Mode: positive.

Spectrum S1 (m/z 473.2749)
[70.0659, 100.0] "C4H8N+"; [86.0970, 19.4] "C5H12N+"; [120.0808, 8.2] "C8H10N+"; [201.1231, 3.1];
[217.1333, 10.9] "C13H17N2O+"; [229.1179, 3.2]; [229.1545, 50.4] "C11H21N2O3+"; [245.1290, 4.6] "C14H17N2O2+";
[473.2758, 9.9] "C25H37N4O5+ precursor"
Result: Ion formula C25H37N4O5+; adduct and structure open. Retention time: 1.8 min.

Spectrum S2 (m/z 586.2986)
[70.0659, 100.0] "C4H8N+"; [86.0970, 27.9] "C5H12N+"; [127.0869, 18.3] "C6H11N2O+"; [130.0648, 47.1] "C9H8N+";
[142.0607, 9.9] "C5H8N3O2+"; [155.0813, 28.9] "C7H11N2O2+"; [159.0917, 30.5] "C10H11N2+"; [169.0756, 25.4] "C11H9N2+";
[229.1547, 61.5] "C11H21N2O3+"; [273.1357, 28.7] "C14H17N4O2+"; [284.1029, 18.2] "C15H14N3O3+"; [286.1755, 23.3] "C11H22N6O3+•";
[301.1296, 24.2]; [586.2969, 77.0] "C28H40N7O7+ precursor"
Result: Ion C28H40N7O7+, likely [M+H]+ of C28H39N7O7; structure open. Retention time: 1.8 min.

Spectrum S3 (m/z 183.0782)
[56.9431, 4.0]; [72.9379, 9.7]; [90.9482, 7.2]; [98.9846, 100.0] "H4O4P+";
[113.9639, 43.4]; [116.9948, 4.7]; [121.0649, 4.4]; [127.0155, 35.3] "C2H8O4P+";
[131.9742, 52.2]; [141.9584, 4.6]; [155.0467, 11.4] "C4H12O4P+"; [159.9690, 18.5]
Result: [M+H]+ of C6H15O4P: Triethyl phosphate, CCOP(=O)(OCC)OCC. Retention time: 1.8 min.
Ranked candidates for C6H15O4P [M+H]+: Triethyl phosphate, CCOP(=O)(OCC)OCC: 0.96; other: 0.04

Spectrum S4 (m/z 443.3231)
[60.0451, 6.0] "C2H6NO+"; [70.0657, 10.6] "C4H8N+"; [72.0815, 65.5] "C4H10N+"; [86.0970, 100.0] "C5H12N+";
[120.0809, 7.2] "C8H10N+"; [132.1019, 4.8] "C6H14NO2+"; [171.1487, 4.7] "C9H19N2O+"; [173.1273, 5.7];
[185.1647, 21.4] "C10H21N2O+"; [197.1274, 5.7]; [213.1589, 21.0]; [231.1709, 17.2] "C11H23N2O3+";
[312.2277, 9.5] "C16H30N3O3+"; [443.3198, 6.5] "C22H43N4O5+ precursor"
Result: Ion C22H43N4O5+, likely [M+H]+ of C22H42N4O5; structure open. Retention time: 1.7 min.

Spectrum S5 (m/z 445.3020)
[60.0451, 4.2] "C2H6NO+"; [70.0658, 9.8] "C4H8N+"; [72.0814, 6.4] "C4H10N+"; [86.0970, 100.0] "C5H12N+";
[128.1069, 3.3]; [132.1021, 3.2]; [173.1283, 29.6] "C8H17N2O2+"; [199.1806, 4.9] "C11H23N2O+";
[201.1231, 14.6] "C9H17N2O3+"; [219.1337, 3.9]; [245.1854, 20.5] "C12H25N2O3+"; [314.2068, 9.5] "C15H28N3O4+"
Result: Ion C21H41N4O6+, likely [M+H]+ of C21H40N4O6; structure open. Retention time: 1.7 min.

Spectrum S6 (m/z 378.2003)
[72.0815, 43.2] "C4H10N+"; [86.0970, 8.1] "C5H12N+"; [120.0809, 100.0] "C8H10N+"; [219.1490, 32.4] "C13H19N2O+";
[247.1439, 23.8] "C14H19N2O2+"; [265.1161, 4.8] "C11H18N2NaO4+"; [378.1995, 19.2] "C17H29N3NaO5+ precursor"
Result: Ion formula C17H29N3NaO5+; adduct and structure open. This ion alone may not settle the call. Retention time: 1.8 min.

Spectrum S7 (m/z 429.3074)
[72.0813, 3.3]; [86.0970, 100.0] "C5H12N+"; [91.9687, 3.9]; [157.1335, 22.1] "C8H17N2O+";
[185.1285, 15.3] "C9H17N2O2+"; [199.1797, 3.2]; [245.1854, 15.0] "C12H25N2O3+"; [298.2118, 8.2]
Result: Ion C21H41N4O5+, likely [M+H]+ of C21H40N4O5; structure open. Likely class: Polypeptides. Retention time: 1.8 min.

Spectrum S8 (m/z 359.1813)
[70.0658, 6.2] "C4H8N+"; [72.0816, 54.5] "C4H10N+"; [86.0970, 100.0] "C5H12N+"; [101.0235, 6.7] "C4H5O3+";
[118.0863, 15.7] "C5H12NO2+"; [132.1019, 25.2] "C6H14NO2+"; [137.0582, 5.7]; [154.0861, 9.0] "C8H12NO2+";
[182.0812, 21.6] "C9H12NO3+"; [200.0908, 7.6]; [214.1076, 5.4] "C10H16NO4+"; [299.1052, 10.0];
[327.0974, 13.4]
Result: Ion C16H27N2O7+, likely [M+H]+ of C16H26N2O7; structure open. Likely class: Carboxylic acids and derivatives. Retention time: 1.8 min.

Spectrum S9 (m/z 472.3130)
[70.0658, 18.5] "C4H8N+"; [72.0814, 6.2] "C4H10N+"; [86.0971, 100.0] "C5H12N+"; [88.0286, 4.6];
[141.1021, 10.0] "C7H13N2O+"; [155.1182, 5.6] "C8H15N2O+"; [183.1124, 10.6] "C9H15N2O2+"; [200.1391, 32.4] "C9H18N3O2+";
[228.1338, 33.8] "C10H18N3O3+"; [245.1863, 10.9] "C12H25N2O3+"; [341.2174, 13.3]
Result: Ion C22H42N5O6+, likely [M+H]+ of C22H41N5O6; structure open. Retention time: 1.8 min.

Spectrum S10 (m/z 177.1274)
[55.9353, 10.7]; [59.0500, 55.6] "C3H7O+"; [91.0548, 4.5] "C7H7+"; [117.0699, 4.5] "C9H9+";
[119.0855, 4.5] "C9H11+"; [128.9508, 10.8]; [131.0854, 14.4] "C10H11+"; [135.9450, 4.3];
[145.0284, 9.6]; [146.9613, 21.2]; [149.0963, 5.9] "C10H13O+"; [153.9558, 10.0];
[159.1168, 19.3] "C12H15+"; [177.1272, 100.0] "C12H17O+ precursor"
Result: Ion formula C12H17O+; adduct and structure open. Retention time: 1.8 min.

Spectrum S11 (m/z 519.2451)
[70.0658, 3.1]; [84.0450, 8.8] "C4H6NO+"; [86.0970, 100.0] "C5H12N+"; [102.0552, 4.7] "C4H8NO2+";
[120.0811, 12.8] "C8H10N+"; [130.0498, 6.5] "C5H8NO3+"; [148.0602, 21.4] "C5H10NO4+"; [231.1116, 7.6];
[261.1442, 12.0] "C11H21N2O5+"; [344.1960, 3.7]; [372.1916, 9.5] "C20H26N3O4+"
Result: Ion C25H35N4O8+, likely [M+H]+ of C25H34N4O8; structure open. Likely class: Polypeptides. Retention time: 1.8 min.
Ranked candidates for C25H34N4O8 [M+H]+: CC(C)CC(NC(=O)C(Cc1ccccc1)NC(=O)C1CCC(=O)N1)C(=O)NC(CCC(=O)O)C(=O)O (in silico): 0.13; other: 0.87

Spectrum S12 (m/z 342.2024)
[69.0705, 7.2] "C5H9+"; [70.0659, 5.7] "C4H8N+"; [86.0970, 100.0] "C5H12N+"; [98.0240, 11.4] "C4H4NO2+";
[115.0505, 6.9] "C4H7N2O2+"; [132.1020, 47.8] "C6H14NO2+"; [183.1127, 51.0] "C9H15N2O2+"; [211.1074, 9.8] "C10H15N2O3+"
Result: Ion C16H28N3O5+, likely [M+H]+ of C16H27N3O5; structure open. Retention time: 1.8 min.
Ranked candidates for C16H27N3O5 [M+H]+: CC(C)CC(NC(=O)C(NC(=O)C1CCC(=O)N1)C(C)C)C(=O)O (in silico): 0.09; CCC(C)C(NC(=O)C(NC(=O)C1CCC(=O)N1)C(C)C)C(=O)O (in silico): 0.04; other: 0.87

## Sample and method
Organism: Solanum tuberosum
Instrument: Orbitrap
Study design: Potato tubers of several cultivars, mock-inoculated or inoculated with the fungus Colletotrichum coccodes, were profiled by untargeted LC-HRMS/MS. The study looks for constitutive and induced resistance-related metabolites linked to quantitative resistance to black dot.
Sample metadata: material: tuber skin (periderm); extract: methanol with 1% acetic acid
Tags: Solanum tuberosum, Colletotrichum coccodes, plant-pathogen interaction
MassIVE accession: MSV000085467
